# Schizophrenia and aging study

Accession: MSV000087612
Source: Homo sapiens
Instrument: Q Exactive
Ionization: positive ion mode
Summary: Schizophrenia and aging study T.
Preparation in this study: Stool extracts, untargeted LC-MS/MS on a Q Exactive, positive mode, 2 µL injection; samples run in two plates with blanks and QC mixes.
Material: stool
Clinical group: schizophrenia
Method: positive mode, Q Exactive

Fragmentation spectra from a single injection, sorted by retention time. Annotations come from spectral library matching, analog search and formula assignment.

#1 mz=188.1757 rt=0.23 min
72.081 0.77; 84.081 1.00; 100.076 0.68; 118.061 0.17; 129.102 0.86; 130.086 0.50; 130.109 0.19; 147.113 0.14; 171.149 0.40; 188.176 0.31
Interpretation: C9H21N3O, [M+H]+: N1-Acetylspermidine or an isomer (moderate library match). N(CCCCN)CCCNC(C)=O.
Peaks:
72.081 = C4H10N+
84.081 = C5H10N+
100.076 = C5H10NO+ (loss of C4H12N2)
129.102 = C6H13N2O+ (loss of C3H9N)
171.149 = C9H19N2O+ (loss of NH3)
188.176 = precursor

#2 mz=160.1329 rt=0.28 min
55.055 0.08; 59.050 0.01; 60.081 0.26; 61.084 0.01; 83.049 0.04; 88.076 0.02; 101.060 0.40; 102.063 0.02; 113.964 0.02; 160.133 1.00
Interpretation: Ion formula C8H18NO2+; adduct and structure open. (p = 1.00).
Peaks:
55.055 = C4H7+
60.081 = C3H10N+
83.049 = C5H7O+ (loss of C3H11NO)
88.076 = C4H10NO+ (loss of C4H8O)
101.060 = C5H9O2+ (loss of C3H9N)
160.133 = precursor

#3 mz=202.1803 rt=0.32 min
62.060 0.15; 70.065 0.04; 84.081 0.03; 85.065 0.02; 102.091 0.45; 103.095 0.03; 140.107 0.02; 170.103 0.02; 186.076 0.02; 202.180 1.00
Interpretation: [M+H]+ of C11H23NO2. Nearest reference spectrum 4-Hydroxy-1-(2-hydroxyethyl)-2,2,6,6-tetramethylpiperidine, CC1(C)CC(O)CC(C)(C)N1CCO; the fit is partial, so an isomer is as likely.
Peaks:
62.060 = C2H8NO+
84.081 = C5H10N+
85.065 = C5H9O+
102.091 = C5H12NO+
202.180 = precursor

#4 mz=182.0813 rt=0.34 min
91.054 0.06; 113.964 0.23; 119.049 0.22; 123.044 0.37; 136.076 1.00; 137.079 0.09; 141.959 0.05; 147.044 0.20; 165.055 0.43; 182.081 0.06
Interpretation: C9H11NO3, seen as [M+H]+. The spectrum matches Tyrosine, NC(Cc1ccc(O)cc1)C(=O)O (MSI level 2).
Peaks:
91.054 = C7H7+ (loss of C2H5NO3)
119.049 = C8H7O+ (loss of CH5NO2)
123.044 = C7H7O2+ (loss of C2H5NO)
136.076 = C8H10NO+ (loss of CH2O2)
147.044 = C9H7O2+ (loss of H2O + NH3)
165.055 = C9H9O3+ (loss of NH3)
182.081 = precursor

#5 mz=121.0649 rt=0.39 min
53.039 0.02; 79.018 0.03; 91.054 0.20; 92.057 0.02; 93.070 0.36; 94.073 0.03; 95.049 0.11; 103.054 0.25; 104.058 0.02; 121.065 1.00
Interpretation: Ion formula C8H9O+; adduct and structure open. (p = 1.00).
Peaks:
53.039 = C4H5+ (loss of C4H4O)
79.018 = C5H3O+ (loss of C3H6)
91.054 = C7H7+ (loss of CH2O)
93.070 = C7H9+ (loss of CO)
95.049 = C6H7O+ (loss of C2H2)
103.054 = C8H7+ (loss of H2O)
121.065 = precursor

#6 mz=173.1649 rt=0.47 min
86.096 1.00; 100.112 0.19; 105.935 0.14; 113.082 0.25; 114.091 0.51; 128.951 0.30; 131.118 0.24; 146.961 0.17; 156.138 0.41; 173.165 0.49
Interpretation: Likely formula C9H20N2O ([M+H]+, ion C9H21N2O+). (p = 0.95).
Peaks:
86.096 = C5H12N+ (loss of C4H9NO)
100.112 = C6H14N+ (loss of C3H7NO)
114.091 = C6H12NO+ (loss of C3H9N)
131.118 = C6H15N2O+ (loss of C3H6)
156.138 = C9H18NO+ (loss of NH3)
173.165 = precursor

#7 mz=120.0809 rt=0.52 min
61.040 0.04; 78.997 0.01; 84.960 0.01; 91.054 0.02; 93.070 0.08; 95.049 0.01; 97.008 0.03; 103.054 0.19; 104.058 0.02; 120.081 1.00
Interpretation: Ion formula C8H10N+; adduct and structure open. (p = 1.00).
Peaks:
91.054 = C7H7+ (loss of CH3N)
93.070 = C7H9+ (loss of HCN)
103.054 = C8H7+ (loss of NH3)
120.081 = precursor

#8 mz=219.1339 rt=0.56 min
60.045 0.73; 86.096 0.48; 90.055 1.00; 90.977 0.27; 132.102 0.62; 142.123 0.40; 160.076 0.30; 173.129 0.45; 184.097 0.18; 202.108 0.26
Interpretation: Likely formula C9H18N2O4 ([M+H]+, ion C9H19N2O4+). Likely class: Carboxylic acids and derivatives. (p = 0.90).
Candidates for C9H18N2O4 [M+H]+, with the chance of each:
0.47 Pantothenamide, CC(C)(CO)C(O)C(=O)NCCC(N)=O
0.04 CC(C)(CN)C(O)C(=O)NCCC(=O)O
0.49 other
Peaks:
60.045 = C2H6NO+
86.096 = C5H12N+
90.055 = C3H8NO2+
132.102 = C6H14NO2+ (loss of C3H5NO2)
142.123 = C8H16NO+ (loss of CH3NO3)
173.129 = C8H17N2O2+ (loss of CH2O2)
184.097 = C9H14NO3+ (loss of H2O + NH3)
202.108 = C9H16NO4+ (loss of NH3)

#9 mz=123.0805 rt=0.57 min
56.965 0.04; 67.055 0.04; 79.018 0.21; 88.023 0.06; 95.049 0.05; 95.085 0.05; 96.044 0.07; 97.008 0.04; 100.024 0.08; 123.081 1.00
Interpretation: Likely formula C8H10O ([M+H]+, ion C8H11O+). (p = 0.94).
Peaks:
67.055 = C5H7+ (loss of C3H4O)
79.018 = C5H3O+ (loss of C3H8)
95.049 = C6H7O+ (loss of C2H4)
95.085 = C7H11+ (loss of CO)
123.081 = precursor

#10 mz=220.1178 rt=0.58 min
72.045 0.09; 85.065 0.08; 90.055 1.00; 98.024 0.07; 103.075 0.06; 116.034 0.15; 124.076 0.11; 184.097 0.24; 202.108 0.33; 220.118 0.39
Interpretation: Putatively pantothenic acid (C9H17NO5, [M+H]+): CC(C)(CO)C(O)C(=O)NCCC(=O)O. Compound class: Organic oxygen compounds / Organooxygen compounds.
Peaks:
72.045 = C3H6NO+
85.065 = C5H9O+
90.055 = C3H8NO2+
98.024 = C4H4NO2+
103.075 = C5H11O2+ from *C(O)C(C)(C)CO
116.034 = C4H6NO3+ from *C(=O)NCCC(=O)O
124.076 = C7H10NO+ (loss of C2H8O4)
184.097 = C9H14NO3+ (loss of 2 H2O)
202.108 = C9H16NO4+ (loss of H2O)
220.118 = precursor

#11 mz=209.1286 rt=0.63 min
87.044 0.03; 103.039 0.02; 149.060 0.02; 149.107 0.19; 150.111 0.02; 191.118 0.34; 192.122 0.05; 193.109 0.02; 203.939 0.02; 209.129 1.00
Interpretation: Ion formula C11H17N2O2+; adduct and structure open. (p = 0.99).
Peaks:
87.044 = C4H7O2+
149.060 = C9H9O2+ (loss of C2H8N2)
149.107 = C9H13N2+ (loss of C2H4O2)
191.118 = C11H15N2O+ (loss of H2O)
209.129 = precursor

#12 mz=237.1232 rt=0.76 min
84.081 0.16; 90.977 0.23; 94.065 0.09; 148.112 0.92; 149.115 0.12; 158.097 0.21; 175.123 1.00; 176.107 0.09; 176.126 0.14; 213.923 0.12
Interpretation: Ion formula C12H17N2O3+; adduct and structure open. (p = 0.98).
Candidates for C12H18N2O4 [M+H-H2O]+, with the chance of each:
0.15 pyrraline, NC(CCCCn1c(C=O)ccc1CO)C(=O)O
0.85 other
Peaks:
84.081 = C5H10N+
94.065 = C6H8N+
148.112 = C10H14N+ (loss of C2H3NO3)
158.097 = C11H12N+ (loss of CH5NO3)
175.123 = C11H15N2+ (loss of CH2O3)
176.107 = C11H14NO+ (loss of CH3NO2)

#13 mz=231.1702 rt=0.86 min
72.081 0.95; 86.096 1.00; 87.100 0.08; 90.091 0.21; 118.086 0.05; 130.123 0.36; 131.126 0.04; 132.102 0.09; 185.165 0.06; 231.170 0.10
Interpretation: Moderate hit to ValylIsoleucine, OC(=O)C(NC(=O)C(N)C(C)C)C(C)CC; C11H22N2O3 as [M+H]+. The formula is firmer than the structure. Alternative with the same formula: Leucylvaline (CC(C)CC(N)C(=O)NC(C(=O)O)C(C)C).
Peaks:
72.081 = C4H10N+
86.096 = C5H12N+
132.102 = C6H14NO2+ (loss of C5H9NO)
185.165 = C10H21N2O+ (loss of CH2O2)
231.170 = precursor

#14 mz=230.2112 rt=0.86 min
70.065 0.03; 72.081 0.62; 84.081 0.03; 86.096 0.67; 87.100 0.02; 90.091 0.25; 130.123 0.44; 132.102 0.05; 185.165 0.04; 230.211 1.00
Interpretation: Likely formula C13H27NO2 ([M+H]+, ion C13H28NO2+). (p = 0.93).
Candidates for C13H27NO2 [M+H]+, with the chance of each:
0.06 1-(2-hydroxybutyl)-2,2,6,6-tetramethylpiperidin-4-ol, CCC(O)CN1C(C)(C)CC(O)CC1(C)C
0.04 CC(C)(O)CN1C(C)(C)CC(O)CC1(C)C
0.90 other
Peaks:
72.081 = C4H10N+
84.081 = C5H10N+
86.096 = C5H12N+
90.091 = C4H12NO+
130.123 = C7H16NO+
132.102 = C6H14NO2+ (loss of C7H14)
230.211 = precursor

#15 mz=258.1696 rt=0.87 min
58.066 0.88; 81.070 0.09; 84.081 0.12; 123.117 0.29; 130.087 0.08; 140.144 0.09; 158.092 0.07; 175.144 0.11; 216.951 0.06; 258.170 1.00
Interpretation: Likely formula C13H23NO4 ([M+H]+, ion C13H24NO4+). (p = 0.96).
Candidates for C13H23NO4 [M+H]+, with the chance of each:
0.39 4-oxo-4-(2,2,6,6-tetramethylpiperidin-4-yl)oxybutanoic acid, CC1(C)CC(OC(=O)CCC(=O)O)CC(C)(C)N1
0.07 COC(=O)CC(=O)OC1CC(C)(C)NC(C)(C)C1
0.54 other
Peaks:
58.066 = C3H8N+
81.070 = C6H9+
84.081 = C5H10N+
123.117 = C9H15+
130.087 = C6H12NO2+
140.144 = C9H18N+
258.170 = precursor

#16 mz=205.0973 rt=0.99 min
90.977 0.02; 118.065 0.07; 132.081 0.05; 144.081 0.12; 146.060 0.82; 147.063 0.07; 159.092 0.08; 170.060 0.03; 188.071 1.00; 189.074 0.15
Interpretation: Tryptophan, C11H12N2O2, [M+H]+, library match (level 2). SMILES NC(Cc1c[nH]c2ccccc12)C(=O)O The spectrum does not separate it from O=C(O)CNCc1c[nH]c2ccccc12. Belongs to Organoheterocyclic compounds / Indoles and derivatives.
Peaks:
118.065 = C8H8N+ (loss of C3H5NO2)
132.081 = C9H10N+ (loss of C2H3NO2)
144.081 = C10H10N+ (loss of CH3NO2)
146.060 = C9H8NO+ (loss of C2H5NO)
159.092 = C10H11N2+ (loss of CH2O2)
170.060 = C11H8NO+ (loss of H2O + NH3)
188.071 = C11H10NO2+ (loss of NH3)

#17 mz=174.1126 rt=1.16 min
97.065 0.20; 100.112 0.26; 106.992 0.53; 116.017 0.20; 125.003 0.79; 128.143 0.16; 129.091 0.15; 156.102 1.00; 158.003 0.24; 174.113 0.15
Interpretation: Ion formula C8H16NO3+; adduct and structure open. (p = 0.95).
Peaks:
97.065 = C6H9O+ (loss of C2H7NO2)
100.112 = C6H14N+ (loss of C2H2O3)
129.091 = C7H13O2+ (loss of CH3NO)
156.102 = C8H14NO2+ (loss of H2O)
174.113 = precursor

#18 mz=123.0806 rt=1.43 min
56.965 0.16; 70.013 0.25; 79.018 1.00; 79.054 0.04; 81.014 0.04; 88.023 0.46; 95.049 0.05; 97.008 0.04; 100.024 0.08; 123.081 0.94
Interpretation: Likely formula C8H10O ([M+H]+, ion C8H11O+). (p = 0.98).
Peaks:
79.018 = C5H3O+ (loss of C3H8)
79.054 = C6H7+ (loss of C2H4O)
95.049 = C6H7O+ (loss of C2H4)
123.081 = precursor

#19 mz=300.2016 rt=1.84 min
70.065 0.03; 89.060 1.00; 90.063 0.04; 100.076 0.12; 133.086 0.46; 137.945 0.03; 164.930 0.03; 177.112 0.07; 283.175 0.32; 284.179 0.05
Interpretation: Best structure, with high confidence: Hexaethylene glycol, OCCOCCOCCOCCOCCOCCO (C12H26O7, [M+NH4]+). (p = 0.92).
Candidates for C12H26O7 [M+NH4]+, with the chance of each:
0.92 Hexaethylene glycol, OCCOCCOCCOCCOCCOCCO
0.08 other
Peaks:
89.060 = C4H9O2+ from *CCOCCO
133.086 = C6H13O3+ from *CCOCCOCCO
283.175 = C12H27O7+ (loss of NH3)

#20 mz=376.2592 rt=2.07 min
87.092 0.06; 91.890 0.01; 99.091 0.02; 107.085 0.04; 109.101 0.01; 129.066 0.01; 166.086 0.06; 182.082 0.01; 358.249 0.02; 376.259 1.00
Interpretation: Best ion formula, uncertain: C21H34N3O3+. (p = 0.78).
Peaks:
87.092 = C4H11N2+
99.091 = C5H11N2+
107.085 = C8H11+
109.101 = C8H13+
129.066 = C5H9N2O2+
166.086 = C9H12NO2+
182.082 = C9H12NO3+
358.249 = C21H32N3O2+ (loss of H2O)
376.259 = precursor

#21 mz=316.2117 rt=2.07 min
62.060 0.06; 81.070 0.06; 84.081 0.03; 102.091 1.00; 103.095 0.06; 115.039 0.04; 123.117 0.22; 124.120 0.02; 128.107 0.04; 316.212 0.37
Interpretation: Likely formula C16H29NO5 ([M+H]+, ion C16H30NO5+). Likely class: Fatty Acyls. (p = 0.92).
Candidates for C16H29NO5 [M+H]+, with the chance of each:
0.11 COC(=O)CCC(=O)OCCN1C(C)(C)CC(O)CC1(C)C
0.03 CC1(C)CC(OC(=O)CCCC(=O)O)CC(C)(C)N1CCO (in silico)
0.03 COC(=O)CCC(=O)OC1CC(C)(C)N(CCO)C(C)(C)C1 (in silico)
0.83 other
Peaks:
62.060 = C2H8NO+
81.070 = C6H9+
102.091 = C5H12NO+
115.039 = C5H7O3+
123.117 = C9H15+
316.212 = precursor

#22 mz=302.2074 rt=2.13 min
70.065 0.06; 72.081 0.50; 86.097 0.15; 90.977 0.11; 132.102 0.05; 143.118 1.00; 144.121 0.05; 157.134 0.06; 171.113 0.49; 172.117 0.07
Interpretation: Likely formula C14H27N3O4 ([M+H]+, ion C14H28N3O4+). (p = 0.98).
Candidates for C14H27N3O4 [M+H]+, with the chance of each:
0.18 Ala-Val-Ile, CCC(C)C(NC(=O)C(NC(=O)C(C)N)C(C)C)C(=O)O
0.12 Ala-Val-Leu, CC(C)CC(NC(=O)C(NC(=O)C(C)N)C(C)C)C(=O)O
0.70 other
Peaks:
70.065 = C4H8N+
72.081 = C4H10N+
86.097 = C5H12N+
132.102 = C6H14NO2+
143.118 = C7H15N2O+
157.134 = C8H17N2O+
171.113 = C8H15N2O2+

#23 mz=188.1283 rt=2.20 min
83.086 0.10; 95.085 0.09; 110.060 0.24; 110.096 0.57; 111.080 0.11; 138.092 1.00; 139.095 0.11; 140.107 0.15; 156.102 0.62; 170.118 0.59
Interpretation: Likely formula C9H17NO3 ([M+H]+, ion C9H18NO3+). (p = 0.99).
Peaks:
83.086 = C6H11+
95.085 = C7H11+ (loss of C2H7NO3)
110.060 = C6H8NO+ (loss of C3H10O2)
110.096 = C7H12N+ (loss of C2H6O3)
111.080 = C7H11O+ (loss of C2H7NO2)
138.092 = C8H12NO+ (loss of CH6O2)
140.107 = C8H14NO+ (loss of CH4O2)
156.102 = C8H14NO2+ (loss of CH4O)
170.118 = C9H16NO2+ (loss of H2O)

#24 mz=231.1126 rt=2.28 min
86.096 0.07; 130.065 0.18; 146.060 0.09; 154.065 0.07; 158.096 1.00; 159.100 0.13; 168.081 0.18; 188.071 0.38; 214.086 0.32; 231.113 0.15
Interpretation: Neutral formula C13H14N2O2 ([M+H]+); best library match Tetrahydroharman-3-carboxylic acid, SMILES CC1NC(C(=O)O)Cc2c1[nH]c1ccccc21. Compound class: Alkaloids and derivatives > Harmala alkaloids.
Peaks:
130.065 = C9H8N+ indolylmethyl (quinolinium)
146.060 = C9H8NO+ (loss of C4H7NO)
154.065 = C11H8N+ (loss of C2H7NO2)
158.096 = C11H12N+ (loss of C2H3NO2)
168.081 = C12H10N+ (loss of CH5NO2)
188.071 = C11H10NO2+ (loss of C2H5N)
214.086 = C13H12NO2+ (loss of NH3)
231.113 = precursor

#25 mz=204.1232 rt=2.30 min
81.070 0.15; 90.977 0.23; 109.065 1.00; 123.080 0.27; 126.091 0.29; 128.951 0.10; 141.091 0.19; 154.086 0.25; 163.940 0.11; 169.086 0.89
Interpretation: Ion formula C9H18NO4+; adduct and structure open. (p = 0.94).
Peaks:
81.070 = C6H9+
109.065 = C7H9O+ (loss of C2H9NO3)
123.080 = C8H11O+ (loss of CH7NO3)
126.091 = C7H12NO+ (loss of C2H6O3)
141.091 = C8H13O2+ (loss of CH5NO2)
154.086 = C8H12NO2+ (loss of CH6O2)
169.086 = C9H13O3+ (loss of H2O + NH3)

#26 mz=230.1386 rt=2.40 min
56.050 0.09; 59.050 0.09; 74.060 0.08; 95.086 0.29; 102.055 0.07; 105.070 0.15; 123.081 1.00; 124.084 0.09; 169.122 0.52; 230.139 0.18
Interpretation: Ion formula C11H20NO4+; adduct and structure open. (p = 0.98).
Peaks:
56.050 = C3H6N+
59.050 = C3H7O+
74.060 = C3H8NO+
95.086 = C7H11+
102.055 = C4H8NO2+
105.070 = C8H9+
123.081 = C8H11O+
169.122 = C10H17O2+ (loss of CH3NO2)
230.139 = precursor

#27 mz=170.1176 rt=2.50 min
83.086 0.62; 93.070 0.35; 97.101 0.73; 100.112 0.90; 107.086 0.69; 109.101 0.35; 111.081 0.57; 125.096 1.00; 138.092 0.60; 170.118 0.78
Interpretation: Ion formula C9H16NO2+; adduct and structure open. (p = 1.00).
Peaks:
83.086 = C6H11+ (loss of C3H5NO2)
93.070 = C7H9+ (loss of C2H7NO2)
97.101 = C7H13+ (loss of C2H3NO2)
100.112 = C6H14N+ (loss of C3H2O2)
107.086 = C8H11+ (loss of CH5NO2)
109.101 = C8H13+ (loss of CH3NO2)
111.081 = C7H11O+ (loss of C2H5NO)
125.096 = C8H13O+ (loss of CH3NO)
138.092 = C8H12NO+ (loss of CH4O)
170.118 = precursor

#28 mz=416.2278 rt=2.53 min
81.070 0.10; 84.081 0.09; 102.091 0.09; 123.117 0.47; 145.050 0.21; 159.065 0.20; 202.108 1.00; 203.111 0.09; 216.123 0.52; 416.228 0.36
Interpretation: Likely formula C20H33NO8 ([M+H]+, ion C20H34NO8+). (p = 0.92).
Peaks:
81.070 = C6H9+
84.081 = C5H10N+
102.091 = C5H12NO+
123.117 = C9H15+
145.050 = C6H9O4+
159.065 = C7H11O4+
202.108 = C9H16NO4+
216.123 = C10H18NO4+
416.228 = precursor

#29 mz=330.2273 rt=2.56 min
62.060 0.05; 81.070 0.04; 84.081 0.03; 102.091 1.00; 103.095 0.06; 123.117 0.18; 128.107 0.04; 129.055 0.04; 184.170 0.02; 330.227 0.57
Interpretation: Likely formula C17H31NO5 ([M+H]+, ion C17H32NO5+). Likely class: Fatty Acyls. (p = 0.90).
Candidates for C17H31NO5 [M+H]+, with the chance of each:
0.20 CCOC(=O)CCC(=O)OC1CC(C)(C)N(CCO)C(C)(C)C1 (in silico)
0.03 CCOC(=O)CCC(=O)OC(C)N1C(C)(C)CC(O)CC1(C)C
0.77 other
Peaks:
62.060 = C2H8NO+
81.070 = C6H9+
102.091 = C5H12NO+
123.117 = C9H15+
330.227 = precursor

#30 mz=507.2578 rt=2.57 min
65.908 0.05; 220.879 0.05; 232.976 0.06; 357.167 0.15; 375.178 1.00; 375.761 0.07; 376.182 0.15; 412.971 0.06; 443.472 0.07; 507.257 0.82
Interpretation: Unassigned.
